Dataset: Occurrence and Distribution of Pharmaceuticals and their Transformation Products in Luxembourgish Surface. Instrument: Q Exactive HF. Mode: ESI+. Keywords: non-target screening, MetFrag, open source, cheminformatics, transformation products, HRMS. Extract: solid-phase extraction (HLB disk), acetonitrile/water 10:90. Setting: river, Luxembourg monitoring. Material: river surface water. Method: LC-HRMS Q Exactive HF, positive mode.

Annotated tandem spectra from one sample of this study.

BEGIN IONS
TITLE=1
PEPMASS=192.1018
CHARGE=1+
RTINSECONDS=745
67.0544 11 C5H7+
93.0701 3
95.0857 32 C7H11+
120.0558 9
123.0806 9 C8H11O+
136.1123 4 C9H14N+
146.0602 10 C9H8NO+
149.0836 3
164.1073 100 C10H14NO+
174.0916 5 C11H12NO+
192.1020 95 precursor
END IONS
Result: Ion formula C11H14NO2+; adduct and structure open.

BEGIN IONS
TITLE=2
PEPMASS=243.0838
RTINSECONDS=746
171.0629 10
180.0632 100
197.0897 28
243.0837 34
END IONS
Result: Not annotated.

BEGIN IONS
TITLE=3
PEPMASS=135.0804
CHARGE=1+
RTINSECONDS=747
53.0389 1
55.0181 4 C3H3O+
55.0545 1 C4H7+
67.0544 2 C5H7+
69.0336 1
69.0700 1
79.0543 21 C6H7+
81.0701 1
84.9597 1
88.0696 2
89.0759 22
91.0544 12 C7H7+
93.0700 15 C7H9+
95.0493 4 C6H7O+
105.0701 6 C8H9+
107.0493 14 C7H7O+
107.0857 29 C8H11+
109.0649 3 C7H9O+
115.0544 4
117.0700 7 C9H9+
119.0606 1
119.0857 2
135.0806 100 precursor
END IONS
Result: Ion formula C9H11O+; adduct and structure open.
